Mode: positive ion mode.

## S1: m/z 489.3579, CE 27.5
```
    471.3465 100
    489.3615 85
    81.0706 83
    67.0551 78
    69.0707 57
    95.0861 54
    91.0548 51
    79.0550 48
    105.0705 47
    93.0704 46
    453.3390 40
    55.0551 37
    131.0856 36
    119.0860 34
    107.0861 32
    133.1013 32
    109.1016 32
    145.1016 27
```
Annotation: Ion formula C30H49O5+; adduct and structure open. Estimated probability 0.99.
Peak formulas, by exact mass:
- 55.0551: C4H7+
- 67.0551: C5H7+
- 69.0707: C5H9+
- 79.0550: C6H7+
- 81.0706: C6H9+
- 91.0548: C7H7+
- 93.0704: C7H9+
- 95.0861: C7H11+
- 105.0705: C8H9+
- 107.0861: C8H11+
- 109.1016: C8H13+
- 119.0860: C9H11+
- 131.0856: C10H11+
- 133.1013: C10H13+
- 145.1016: C11H13+
- 453.3390: C30H45O3+ (2 H2O lost)
- 471.3465: C30H47O4+ (H2O lost)
- 489.3615: C30H49O5+ precursor

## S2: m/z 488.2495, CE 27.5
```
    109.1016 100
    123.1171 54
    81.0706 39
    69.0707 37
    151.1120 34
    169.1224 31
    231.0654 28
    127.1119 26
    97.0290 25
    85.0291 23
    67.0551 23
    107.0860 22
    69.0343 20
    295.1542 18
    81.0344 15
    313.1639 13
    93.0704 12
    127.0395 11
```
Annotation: C23H38NO10+; most likely C23H34O10 as [M+NH4]+. No structure assigned. Estimated probability 0.98.
Peak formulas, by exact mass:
- 67.0551: C5H7+
- 69.0343: C4H5O+
- 69.0707: C5H9+
- 81.0344: C5H5O+
- 81.0706: C6H9+
- 85.0291: C4H5O2+
- 93.0704: C7H9+
- 97.0290: C5H5O2+
- 107.0860: C8H11+
- 109.1016: C8H13+
- 123.1171: C9H15+
- 127.0395: C6H7O3+
- 127.1119: C8H15O+
- 151.1120: C10H15O+
- 169.1224: C10H17O2+
- 231.0654: C13H11O4+
- 295.1542: C16H23O5+

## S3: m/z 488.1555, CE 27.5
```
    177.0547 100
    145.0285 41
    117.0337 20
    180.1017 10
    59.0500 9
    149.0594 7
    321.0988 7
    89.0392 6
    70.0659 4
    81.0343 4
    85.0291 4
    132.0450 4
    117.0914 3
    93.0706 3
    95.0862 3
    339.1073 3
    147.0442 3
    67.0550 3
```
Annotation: Ion formula C24H26NO10+; adduct and structure open. Estimated probability 0.99.
Peak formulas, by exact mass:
- 59.0500: C3H7O+
- 70.0659: C4H8N+
- 81.0343: C5H5O+
- 89.0392: C7H5+
- 117.0337: C8H5O+
- 145.0285: C9H5O2+
- 149.0594: C9H9O2+
- 177.0547: C10H9O3+
- 180.1017: C10H14NO2+

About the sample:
Organism listed for the study: Macadamia ternifolia
Acquired on: Q Exactive
Data set: Reference metabolome of Macadamia ternifolia, several tissues, redundant spectra removed
